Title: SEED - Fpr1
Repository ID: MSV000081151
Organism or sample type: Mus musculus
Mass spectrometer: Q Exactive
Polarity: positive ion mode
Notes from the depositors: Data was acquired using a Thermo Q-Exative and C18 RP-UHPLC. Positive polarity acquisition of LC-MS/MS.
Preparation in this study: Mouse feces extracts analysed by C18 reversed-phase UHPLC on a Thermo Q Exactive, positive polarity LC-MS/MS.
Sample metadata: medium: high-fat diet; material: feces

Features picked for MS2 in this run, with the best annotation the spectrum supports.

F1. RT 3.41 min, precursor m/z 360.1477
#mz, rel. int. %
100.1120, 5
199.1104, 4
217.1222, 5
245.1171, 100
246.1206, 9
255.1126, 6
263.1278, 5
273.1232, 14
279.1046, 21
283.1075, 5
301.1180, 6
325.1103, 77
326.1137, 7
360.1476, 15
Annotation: Ion C16H26NO6S+, likely [M+NH4]+ of C16H22O6S; structure open. (p = 0.90).
Candidates for C16H22O6S [M+NH4]+, with the chance of each: C=C1CC(O)C2C(CS(=O)OC)C(=O)OC2C2C(C)C(=O)CC12: 0.15; CC1CC2OC(=O)C(CS(C)(=O)=O)C2C(O)C2(C)C(=O)C=CC12: 0.07; C=C1CC(O)C2C(CS(C)(=O)=O)C(=O)OC2C2C(C)C(=O)CC12: 0.07; not listed: 0.71
Assigned peaks: 217.1222: C14H17O2+; 245.1171: C15H17O3+; 263.1278: C15H19O4+ (CH7NO2S lost); 279.1046: C15H19O3S+ (CH7NO3 lost); 325.1103: C16H21O5S+ (H2O + NH3 lost); 360.1476: C16H26NO6S+ (precursor)

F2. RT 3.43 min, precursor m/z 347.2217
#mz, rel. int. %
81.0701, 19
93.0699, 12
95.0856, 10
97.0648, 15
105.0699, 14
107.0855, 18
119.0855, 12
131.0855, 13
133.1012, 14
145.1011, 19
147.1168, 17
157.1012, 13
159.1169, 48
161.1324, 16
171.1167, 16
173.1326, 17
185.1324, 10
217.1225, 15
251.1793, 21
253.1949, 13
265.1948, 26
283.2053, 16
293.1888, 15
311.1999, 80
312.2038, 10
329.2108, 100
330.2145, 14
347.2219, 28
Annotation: Level 3: related to the [M+H]+ ion of Digitoxigenin, CC12CCC(O)CC1CCC1C2CCC2(C)C(C3=CC(=O)OC3)CCC12O, with -C2H4 (-28.0313 Da). So [M+H]+ of C21H30O4. Treat the relationship as a lead only.
Assigned peaks: 81.0701: C6H9+; 93.0699: C7H9+; 95.0856: C7H11+; 105.0699: C8H9+; 107.0855: C8H11+; 119.0855: C9H11+; 131.0855: C10H11+; 133.1012: C10H13+; 145.1011: C11H13+; 147.1168: C11H15+; 157.1012: C12H13+; 159.1169: C12H15+; 161.1324: C12H17+; 171.1167: C13H15+; 173.1326: C13H17+; 185.1324: C14H17+; 217.1225: C14H17O2+; 251.1793: C19H23+ (C2H8O4 lost); 265.1948: C20H25+ (CH6O4 lost); 293.1888: C21H25O+ (3 H2O lost); 311.1999: C21H27O2+ (2 H2O lost); 329.2108: C21H29O3+ (H2O lost); 347.2219: C21H31O4+ (precursor)

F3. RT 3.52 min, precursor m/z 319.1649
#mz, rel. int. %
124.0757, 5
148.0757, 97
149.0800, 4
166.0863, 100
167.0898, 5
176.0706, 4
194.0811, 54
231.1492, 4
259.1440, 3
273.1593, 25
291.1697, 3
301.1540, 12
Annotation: Ion formula C17H23N2O4+; adduct and structure open. (p = 1.00).
Assigned peaks: 124.0757: C7H10NO+; 148.0757: C9H10NO+; 166.0863: C9H12NO2+; 176.0706: C10H10NO2+; 194.0811: C10H12NO3+; 231.1492: C14H19N2O+ (C3H4O3 lost); 273.1593: C16H21N2O2+ (CH2O2 lost); 301.1540: C17H21N2O3+ (H2O lost)

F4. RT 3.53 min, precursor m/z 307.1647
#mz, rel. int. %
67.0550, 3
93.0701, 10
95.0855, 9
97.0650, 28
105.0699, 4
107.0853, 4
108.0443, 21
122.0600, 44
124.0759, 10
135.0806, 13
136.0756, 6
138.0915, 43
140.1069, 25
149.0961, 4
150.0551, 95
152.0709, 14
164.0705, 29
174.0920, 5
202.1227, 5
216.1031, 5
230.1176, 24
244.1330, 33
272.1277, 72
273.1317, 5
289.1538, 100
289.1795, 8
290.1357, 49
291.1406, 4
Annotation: Ion formula C16H23N2O4+; adduct and structure open. (p = 0.98).
Assigned peaks: 93.0701: C7H9+; 95.0855: C7H11+; 97.0650: C6H9O+; 105.0699: C8H9+; 108.0443: C6H6NO+; 122.0600: C7H8NO+; 124.0759: C7H10NO+; 135.0806: C9H11O+; 136.0756: C8H10NO+; 138.0915: C8H12NO+; 140.1069: C8H14NO+; 150.0551: C8H8NO2+; 152.0709: C8H10NO2+; 164.0705: C9H10NO2+; 174.0920: C11H12NO+; 202.1227: C13H16NO+; 216.1031: C13H14NO2+ (C3H9NO2 lost); 230.1176: C14H16NO2+ (C2H7NO2 lost); 244.1330: C15H18NO2+ (CH5NO2 lost); 272.1277: C16H18NO3+ (H2O + NH3 lost); 289.1538: C16H21N2O3+ (H2O lost)

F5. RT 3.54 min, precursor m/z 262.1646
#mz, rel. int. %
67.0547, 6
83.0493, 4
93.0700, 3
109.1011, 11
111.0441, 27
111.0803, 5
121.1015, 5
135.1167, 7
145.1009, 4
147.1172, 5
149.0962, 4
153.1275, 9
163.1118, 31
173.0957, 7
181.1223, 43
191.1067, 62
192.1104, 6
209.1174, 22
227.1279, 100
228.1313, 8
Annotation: Ion C12H24NO5+, likely [M+NH4]+ of C12H20O5; structure open. (p = 0.99).
Candidates for C12H20O5 [M+NH4]+, with the chance of each: 4-Oxododecanedioic acid, O=C(O)CCCCCCCC(=O)CCC(=O)O: 0.30; 6-Oxododecanedioic acid, O=C(O)CCCCCC(=O)CCCCC(=O)O: 0.04; not listed: 0.66
Assigned peaks: 67.0547: C5H7+; 83.0493: C5H7O+; 109.1011: C8H13+; 111.0441: C6H7O2+; 111.0803: C7H11O+; 121.1015: C9H13+; 135.1167: C10H15+; 145.1009: C11H13+; 147.1172: C11H15+; 149.0962: C10H13O+; 153.1275: C10H17O+; 163.1118: C11H15O+ (CH9NO4 lost); 173.0957: C12H13O+ (H11NO4 lost); 181.1223: C11H17O2+ (CH7NO3 lost); 191.1067: C12H15O2+ (H9NO3 lost); 209.1174: C12H17O3+ (2 H2O + NH3 lost); 227.1279: C12H19O4+ (H2O + NH3 lost)

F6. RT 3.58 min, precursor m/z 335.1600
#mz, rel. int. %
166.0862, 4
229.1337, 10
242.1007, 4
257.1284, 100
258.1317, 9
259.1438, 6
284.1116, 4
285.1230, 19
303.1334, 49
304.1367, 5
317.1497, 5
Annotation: Ion C17H23N2O5+, likely [M+H]+ of C17H22N2O5; structure open. (p = 0.97).
Assigned peaks: 229.1337: C14H17N2O+; 257.1284: C15H17N2O2+ (C2H6O3 lost); 259.1438: C15H19N2O2+ (C2H4O3 lost); 285.1230: C16H17N2O3+ (CH6O2 lost); 303.1334: C16H19N2O4+ (CH4O lost); 317.1497: C17H21N2O4+ (H2O lost)

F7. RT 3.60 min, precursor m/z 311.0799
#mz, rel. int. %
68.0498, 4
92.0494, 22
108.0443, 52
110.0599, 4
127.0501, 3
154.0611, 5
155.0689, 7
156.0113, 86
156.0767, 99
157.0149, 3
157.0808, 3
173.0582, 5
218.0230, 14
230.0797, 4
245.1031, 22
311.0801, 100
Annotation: Neutral formula C12H14N4O4S ([M+H]+); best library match Sulfadimethoxine, SMILES COc1cc(NS(=O)(=O)c2ccc(N)cc2)nc(OC)n1. The spectrum does not separate it from Sulfadoxine (COc1ncnc(NS(=O)(=O)c2ccc(N)cc2)c1OC).
Assigned peaks: 68.0498: C4H6N+; 92.0494: C6H6N+; 108.0443: C6H6NO+; 110.0599: C6H8NO+; 127.0501: C5H7N2O2+; 154.0611: C6H8N3O2+; 156.0113: C6H6NO2S+; 156.0767: C6H10N3O2+; 218.0230: C6H8N3O4S+ (C6H7N lost); 245.1031: C12H13N4O2+ (H2O2S lost); 311.0801: C12H15N4O4S+ (precursor)

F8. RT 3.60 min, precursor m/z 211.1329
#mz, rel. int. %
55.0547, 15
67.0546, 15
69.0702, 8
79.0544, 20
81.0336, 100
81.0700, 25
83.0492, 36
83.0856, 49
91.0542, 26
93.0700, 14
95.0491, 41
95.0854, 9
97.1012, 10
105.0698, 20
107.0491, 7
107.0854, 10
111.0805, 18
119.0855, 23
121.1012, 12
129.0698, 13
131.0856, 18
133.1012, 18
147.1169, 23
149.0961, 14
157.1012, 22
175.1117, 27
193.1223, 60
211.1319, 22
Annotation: Ion formula C12H19O3+; adduct and structure open. (p = 1.00).
Assigned peaks: 55.0547: C4H7+; 67.0546: C5H7+; 69.0702: C5H9+; 79.0544: C6H7+; 81.0336: C5H5O+; 81.0700: C6H9+; 83.0492: C5H7O+; 83.0856: C6H11+; 91.0542: C7H7+; 93.0700: C7H9+; 95.0491: C6H7O+; 95.0854: C7H11+; 97.1012: C7H13+; 105.0698: C8H9+; 107.0491: C7H7O+; 107.0854: C8H11+; 111.0805: C7H11O+; 119.0855: C9H11+ (C3H8O3 lost); 121.1012: C9H13+ (C3H6O3 lost); 129.0698: C10H9+ (C2H10O3 lost); 131.0856: C10H11+ (C2H8O3 lost); 133.1012: C10H13+ (C2H6O3 lost); 147.1169: C11H15+ (CH2O2 + H2O lost); 149.0961: C10H13O+ (C2H6O2 lost); 157.1012: C12H13+ (3 H2O lost); 175.1117: C12H15O+ (2 H2O lost); 193.1223: C12H17O2+ (H2O lost); 211.1319: C12H19O3+ (precursor)

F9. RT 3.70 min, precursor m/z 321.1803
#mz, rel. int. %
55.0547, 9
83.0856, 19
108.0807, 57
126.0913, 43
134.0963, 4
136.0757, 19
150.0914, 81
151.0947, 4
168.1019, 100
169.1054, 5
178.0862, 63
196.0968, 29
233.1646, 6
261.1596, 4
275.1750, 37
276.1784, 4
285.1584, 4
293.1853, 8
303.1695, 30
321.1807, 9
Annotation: Ion formula C17H25N2O4+; adduct and structure open. (p = 1.00).
Assigned peaks: 55.0547: C4H7+; 83.0856: C6H11+; 108.0807: C7H10N+; 126.0913: C7H12NO+; 136.0757: C8H10NO+; 150.0914: C9H12NO+; 168.1019: C9H14NO2+; 178.0862: C10H12NO2+; 196.0968: C10H14NO3+; 233.1646: C14H21N2O+ (C3H4O3 lost); 275.1750: C16H23N2O2+ (CH2O2 lost); 293.1853: C16H25N2O3+ (CO lost); 303.1695: C17H23N2O3+ (H2O lost); 321.1807: C17H25N2O4+ (precursor)

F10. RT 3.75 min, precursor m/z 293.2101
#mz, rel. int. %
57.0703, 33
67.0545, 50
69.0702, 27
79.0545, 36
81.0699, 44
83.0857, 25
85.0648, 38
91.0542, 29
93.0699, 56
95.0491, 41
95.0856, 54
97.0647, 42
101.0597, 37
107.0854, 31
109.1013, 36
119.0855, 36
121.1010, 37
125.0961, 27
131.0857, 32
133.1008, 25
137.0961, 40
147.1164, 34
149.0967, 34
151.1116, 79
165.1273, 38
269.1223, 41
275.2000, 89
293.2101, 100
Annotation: Ion formula C18H29O3+; adduct and structure open. (p = 0.99).
Assigned peaks: 57.0703: C4H9+; 67.0545: C5H7+; 69.0702: C5H9+; 79.0545: C6H7+; 81.0699: C6H9+; 83.0857: C6H11+; 85.0648: C5H9O+; 91.0542: C7H7+; 93.0699: C7H9+; 95.0491: C6H7O+; 95.0856: C7H11+; 97.0647: C6H9O+; 101.0597: C5H9O2+; 107.0854: C8H11+; 109.1013: C8H13+; 119.0855: C9H11+; 121.1010: C9H13+; 125.0961: C8H13O+; 131.0857: C10H11+; 133.1008: C10H13+; 137.0961: C9H13O+; 147.1164: C11H15+; 149.0967: C10H13O+; 151.1116: C10H15O+; 165.1273: C11H17O+; 275.2000: C18H27O2+ (H2O lost); 293.2101: C18H29O3+ (precursor)

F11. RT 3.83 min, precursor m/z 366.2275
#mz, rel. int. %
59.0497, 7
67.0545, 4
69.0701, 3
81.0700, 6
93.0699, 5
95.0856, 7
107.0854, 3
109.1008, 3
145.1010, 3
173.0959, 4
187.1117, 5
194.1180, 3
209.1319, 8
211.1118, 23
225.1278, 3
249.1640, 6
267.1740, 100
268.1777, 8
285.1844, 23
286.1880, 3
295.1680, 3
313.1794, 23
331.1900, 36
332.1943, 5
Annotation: Ion C20H32NO5+, likely [M+NH4]+ of C20H28O5; structure open. Class: Prenol lipids. (p = 0.93).
Assigned peaks: 59.0497: C3H7O+; 81.0700: C6H9+; 93.0699: C7H9+; 95.0856: C7H11+; 187.1117: C13H15O+; 249.1640: C19H21+; 267.1740: C19H23O+ (CH9NO4 lost); 285.1844: C19H25O2+ (CH7NO3 lost); 313.1794: C20H25O3+ (2 H2O + NH3 lost); 331.1900: C20H27O4+ (H2O + NH3 lost)

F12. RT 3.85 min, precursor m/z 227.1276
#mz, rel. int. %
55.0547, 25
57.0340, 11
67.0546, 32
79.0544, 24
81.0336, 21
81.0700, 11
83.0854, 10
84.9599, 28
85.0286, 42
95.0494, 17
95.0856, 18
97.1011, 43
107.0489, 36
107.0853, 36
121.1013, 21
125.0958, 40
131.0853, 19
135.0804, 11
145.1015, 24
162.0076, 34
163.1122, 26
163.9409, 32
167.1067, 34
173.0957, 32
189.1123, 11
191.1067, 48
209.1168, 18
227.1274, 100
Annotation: Ion formula C12H19O4+; adduct and structure open. (p = 0.99).
Assigned peaks: 55.0547: C4H7+; 57.0340: C3H5O+; 67.0546: C5H7+; 79.0544: C6H7+; 81.0336: C5H5O+; 81.0700: C6H9+; 83.0854: C6H11+; 85.0286: C4H5O2+; 95.0494: C6H7O+; 95.0856: C7H11+; 97.1011: C7H13+; 107.0489: C7H7O+; 107.0853: C8H11+; 121.1013: C9H13+; 125.0958: C8H13O+; 131.0853: C10H11+ (C2H8O4 lost); 135.0804: C9H11O+ (C3H8O3 lost); 145.1015: C11H13+ (CH6O4 lost); 163.1122: C11H15O+ (CH2O2 + H2O lost); 167.1067: C10H15O2+ (C2H4O2 lost); 173.0957: C12H13O+ (3 H2O lost); 189.1123: C9H17O4+ (C3H2 lost); 191.1067: C12H15O2+ (2 H2O lost); 209.1168: C12H17O3+ (H2O lost); 227.1274: C12H19O4+ (precursor)

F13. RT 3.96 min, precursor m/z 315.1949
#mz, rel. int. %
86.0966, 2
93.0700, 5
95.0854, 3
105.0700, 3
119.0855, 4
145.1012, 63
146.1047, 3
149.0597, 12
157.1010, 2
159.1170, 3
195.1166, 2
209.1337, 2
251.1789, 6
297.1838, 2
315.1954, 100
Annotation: Ion formula C20H27O3+; adduct and structure open. (p = 0.98).
Assigned peaks: 93.0700: C7H9+; 95.0854: C7H11+; 119.0855: C9H11+; 145.1012: C11H13+; 149.0597: C9H9O2+; 159.1170: C12H15+; 251.1789: C19H23+ (CH2O2 + H2O lost); 315.1954: C20H27O3+ (precursor)

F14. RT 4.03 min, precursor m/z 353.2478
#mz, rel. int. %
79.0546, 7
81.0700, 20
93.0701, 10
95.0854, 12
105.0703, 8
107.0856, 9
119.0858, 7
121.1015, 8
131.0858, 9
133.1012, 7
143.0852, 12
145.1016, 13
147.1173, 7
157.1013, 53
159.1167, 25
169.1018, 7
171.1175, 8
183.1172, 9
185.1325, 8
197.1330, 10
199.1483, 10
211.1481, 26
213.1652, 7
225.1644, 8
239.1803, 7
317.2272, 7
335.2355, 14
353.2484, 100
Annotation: Ion formula C24H33O2+; adduct and structure open. Class: Steroids and steroid derivatives. (p = 0.99).
Assigned peaks: 79.0546: C6H7+; 81.0700: C6H9+; 93.0701: C7H9+; 95.0854: C7H11+; 105.0703: C8H9+; 107.0856: C8H11+; 119.0858: C9H11+; 121.1015: C9H13+; 131.0858: C10H11+; 133.1012: C10H13+; 143.0852: C11H11+; 145.1016: C11H13+; 147.1173: C11H15+; 157.1013: C12H13+; 159.1167: C12H15+; 169.1018: C13H13+; 171.1175: C13H15+; 183.1172: C14H15+; 185.1325: C14H17+; 197.1330: C15H17+; 199.1483: C15H19+; 211.1481: C16H19+; 225.1644: C17H21+; 239.1803: C18H23+; 317.2272: C24H29+ (2 H2O lost); 335.2355: C24H31O+ (H2O lost); 353.2484: C24H33O2+ (precursor)

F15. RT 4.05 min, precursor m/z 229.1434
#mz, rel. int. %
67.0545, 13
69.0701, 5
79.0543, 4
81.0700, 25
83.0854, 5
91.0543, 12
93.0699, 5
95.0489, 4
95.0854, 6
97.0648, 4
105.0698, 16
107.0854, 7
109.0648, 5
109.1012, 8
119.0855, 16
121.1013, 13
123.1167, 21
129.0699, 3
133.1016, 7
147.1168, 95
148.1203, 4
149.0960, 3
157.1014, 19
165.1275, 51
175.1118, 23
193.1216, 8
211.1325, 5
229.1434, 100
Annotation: C12H20O4, seen as [M+H]+: FA 12:2;O2.
Assigned peaks: 67.0545: C5H7+; 69.0701: C5H9+; 79.0543: C6H7+; 81.0700: C6H9+; 83.0854: C6H11+; 91.0543: C7H7+; 93.0699: C7H9+; 95.0489: C6H7O+; 95.0854: C7H11+; 97.0648: C6H9O+; 105.0698: C8H9+; 107.0854: C8H11+; 109.0648: C7H9O+; 109.1012: C8H13+; 119.0855: C9H11+; 121.1013: C9H13+; 123.1167: C9H15+; 129.0699: C10H9+; 133.1016: C10H13+ (C2H8O4 lost); 147.1168: C11H15+ (CH6O4 lost); 157.1014: C12H13+ (H8O4 lost); 165.1275: C11H17O+ (CH2O2 + H2O lost); 175.1118: C12H15O+ (3 H2O lost); 193.1216: C12H17O2+ (2 H2O lost); 229.1434: C12H21O4+ (precursor)

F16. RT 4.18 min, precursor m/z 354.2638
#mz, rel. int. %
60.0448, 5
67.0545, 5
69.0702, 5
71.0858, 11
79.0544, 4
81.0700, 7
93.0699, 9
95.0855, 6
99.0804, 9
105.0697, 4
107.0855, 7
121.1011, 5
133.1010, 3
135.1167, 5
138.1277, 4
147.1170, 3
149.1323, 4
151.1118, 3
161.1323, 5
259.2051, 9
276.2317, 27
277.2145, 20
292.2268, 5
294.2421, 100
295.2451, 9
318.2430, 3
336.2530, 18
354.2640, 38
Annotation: Ion formula C20H36NO4+; adduct and structure open. (p = 1.00).
Assigned peaks: 60.0448: C2H6NO+; 67.0545: C5H7+; 69.0702: C5H9+; 71.0858: C5H11+; 79.0544: C6H7+; 81.0700: C6H9+; 93.0699: C7H9+; 95.0855: C7H11+; 99.0804: C6H11O+; 107.0855: C8H11+; 121.1011: C9H13+; 135.1167: C10H15+; 138.1277: C9H16N+; 161.1323: C12H17+; 259.2051: C18H27O+ (C2H9NO3 lost); 276.2317: C18H30NO+ (C2H6O3 lost); 292.2268: C18H30NO2+ (C2H6O2 lost); 294.2421: C18H32NO2+ (C2H4O2 lost); 336.2530: C20H34NO3+ (H2O lost); 354.2640: C20H36NO4+ (precursor)

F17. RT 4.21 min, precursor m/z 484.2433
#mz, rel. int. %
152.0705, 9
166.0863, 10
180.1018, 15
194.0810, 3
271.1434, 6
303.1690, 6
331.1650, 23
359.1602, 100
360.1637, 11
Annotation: Ion C26H34N3O6+, likely [M+H]+ of C26H33N3O6; structure open. Class: Tetrapyrroles and derivatives. (p = 0.94).
Assigned peaks: 152.0705: C8H10NO2+; 166.0863: C9H12NO2+; 180.1018: C10H14NO2+; 271.1434: C16H19N2O2+; 303.1690: C17H23N2O3+; 331.1650: C18H23N2O4+; 359.1602: C19H23N2O5+

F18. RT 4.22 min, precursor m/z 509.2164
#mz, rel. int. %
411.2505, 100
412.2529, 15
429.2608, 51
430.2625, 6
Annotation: Ion C24H38NaO8S+, likely [M+Na]+ of C24H38O8S; structure open. Class: Steroids and steroid derivatives. (p = 0.99).
Candidates for C24H38O8S [M+Na]+, with the chance of each: CC(CCC(=O)O)C1CCC2C3C(O)CC4CC(OS(=O)(=O)O)CCC4(C)C3CC(=O)C12C (in silico): 0.13; CC(CCC(=O)O)C1CCC2C3C(OS(=O)(=O)O)CC4CC(=O)CCC4(C)C3CC(O)C12C: 0.13; CC(CCC(=O)O)C1CCC2C3C(=O)CC4CC(O)CCC4(C)C3CC(OS(=O)(=O)O)C12C (in silico): 0.03; not listed: 0.71
Assigned peaks: 411.2505: C24H36NaO4+ (H2O4S lost); 429.2608: C24H38NaO5+ (SO3 lost)

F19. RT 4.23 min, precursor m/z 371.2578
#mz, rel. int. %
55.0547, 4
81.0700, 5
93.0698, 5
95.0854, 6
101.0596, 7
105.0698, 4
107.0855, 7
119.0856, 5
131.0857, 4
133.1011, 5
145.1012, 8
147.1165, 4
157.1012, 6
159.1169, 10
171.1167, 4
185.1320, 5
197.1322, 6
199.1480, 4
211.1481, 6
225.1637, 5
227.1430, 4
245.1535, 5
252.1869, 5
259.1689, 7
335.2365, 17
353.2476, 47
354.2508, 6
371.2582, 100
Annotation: Ion formula C24H35O3+; adduct and structure open. (p = 1.00).
Assigned peaks: 55.0547: C4H7+; 81.0700: C6H9+; 93.0698: C7H9+; 95.0854: C7H11+; 101.0596: C5H9O2+; 105.0698: C8H9+; 107.0855: C8H11+; 119.0856: C9H11+; 131.0857: C10H11+; 133.1011: C10H13+; 145.1012: C11H13+; 147.1165: C11H15+; 157.1012: C12H13+; 159.1169: C12H15+; 171.1167: C13H15+; 185.1320: C14H17+; 197.1322: C15H17+; 199.1480: C15H19+; 211.1481: C16H19+; 225.1637: C17H21+; 227.1430: C16H19O+; 245.1535: C16H21O2+; 259.1689: C17H23O2+; 335.2365: C24H31O+ (2 H2O lost); 353.2476: C24H33O2+ (H2O lost); 371.2582: C24H35O3+ (precursor)

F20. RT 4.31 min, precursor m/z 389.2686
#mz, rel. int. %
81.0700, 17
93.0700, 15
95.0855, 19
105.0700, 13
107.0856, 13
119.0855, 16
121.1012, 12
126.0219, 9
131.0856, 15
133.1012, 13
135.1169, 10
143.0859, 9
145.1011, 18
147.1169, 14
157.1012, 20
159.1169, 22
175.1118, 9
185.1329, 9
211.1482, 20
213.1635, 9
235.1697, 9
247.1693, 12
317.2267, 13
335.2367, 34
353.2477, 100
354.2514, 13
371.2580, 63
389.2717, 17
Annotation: Ion formula C24H37O4+; adduct and structure open. Class: Steroids and steroid derivatives. (p = 1.00).
Assigned peaks: 81.0700: C6H9+; 93.0700: C7H9+; 95.0855: C7H11+; 105.0700: C8H9+; 107.0856: C8H11+; 119.0855: C9H11+; 121.1012: C9H13+; 131.0856: C10H11+; 133.1012: C10H13+; 135.1169: C10H15+; 143.0859: C11H11+; 145.1011: C11H13+; 147.1169: C11H15+; 157.1012: C12H13+; 159.1169: C12H15+; 175.1118: C12H15O+; 185.1329: C14H17+; 211.1482: C16H19+; 213.1635: C16H21+; 235.1697: C15H23O2+; 247.1693: C16H23O2+; 317.2267: C24H29+ (H8O4 lost); 335.2367: C24H31O+ (3 H2O lost); 353.2477: C24H33O2+ (2 H2O lost); 371.2580: C24H35O3+ (H2O lost); 389.2717: C24H37O4+ (precursor)

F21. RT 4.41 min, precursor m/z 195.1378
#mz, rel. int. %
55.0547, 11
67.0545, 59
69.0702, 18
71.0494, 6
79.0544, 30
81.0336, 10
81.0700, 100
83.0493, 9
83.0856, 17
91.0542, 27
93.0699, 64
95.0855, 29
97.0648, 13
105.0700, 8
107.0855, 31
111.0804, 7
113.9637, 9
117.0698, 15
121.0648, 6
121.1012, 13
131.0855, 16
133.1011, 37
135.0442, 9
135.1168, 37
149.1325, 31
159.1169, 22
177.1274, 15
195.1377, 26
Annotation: Ion formula C12H19O2+; adduct and structure open. (p = 1.00).
Assigned peaks: 55.0547: C4H7+; 67.0545: C5H7+; 69.0702: C5H9+; 71.0494: C4H7O+; 79.0544: C6H7+; 81.0336: C5H5O+; 81.0700: C6H9+; 83.0493: C5H7O+; 83.0856: C6H11+; 91.0542: C7H7+; 93.0699: C7H9+; 95.0855: C7H11+; 97.0648: C6H9O+ (C6H10O lost); 105.0700: C8H9+ (C4H10O2 lost); 107.0855: C8H11+ (C4H8O2 lost); 111.0804: C7H11O+ (C5H8O lost); 117.0698: C9H9+ (C3H10O2 lost); 121.0648: C8H9O+ (C4H10O lost); 121.1012: C9H13+ (C3H6O2 lost); 131.0855: C10H11+ (C2H8O2 lost); 133.1011: C10H13+ (C2H6O2 lost); 135.1168: C10H15+ (C2H4O2 lost); 149.1325: C11H17+ (CH2O2 lost); 159.1169: C12H15+ (2 H2O lost); 177.1274: C12H17O+ (H2O lost); 195.1377: C12H19O2+ (precursor)

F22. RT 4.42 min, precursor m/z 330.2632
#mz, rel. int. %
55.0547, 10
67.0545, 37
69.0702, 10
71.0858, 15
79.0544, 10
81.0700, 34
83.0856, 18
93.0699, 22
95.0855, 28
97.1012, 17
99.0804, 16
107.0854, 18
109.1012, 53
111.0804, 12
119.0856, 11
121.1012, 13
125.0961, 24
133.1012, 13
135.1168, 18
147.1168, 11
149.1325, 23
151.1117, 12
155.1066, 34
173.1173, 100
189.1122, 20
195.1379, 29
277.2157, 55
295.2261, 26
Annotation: Ion C18H36NO4+, likely [M+NH4]+ of C18H32O4; structure open. (p = 0.97).
Assigned peaks: 55.0547: C4H7+; 67.0545: C5H7+; 69.0702: C5H9+; 71.0858: C5H11+; 79.0544: C6H7+; 81.0700: C6H9+; 83.0856: C6H11+; 93.0699: C7H9+; 95.0855: C7H11+; 97.1012: C7H13+; 99.0804: C6H11O+; 107.0854: C8H11+; 109.1012: C8H13+; 111.0804: C7H11O+; 119.0856: C9H11+; 121.1012: C9H13+; 125.0961: C8H13O+; 133.1012: C10H13+; 135.1168: C10H15+; 147.1168: C11H15+; 149.1325: C11H17+; 151.1117: C10H15O+; 155.1066: C9H15O2+; 173.1173: C9H17O3+; 189.1122: C9H17O4+; 277.2157: C18H29O2+ (2 H2O + NH3 lost); 295.2261: C18H31O3+ (H2O + NH3 lost)
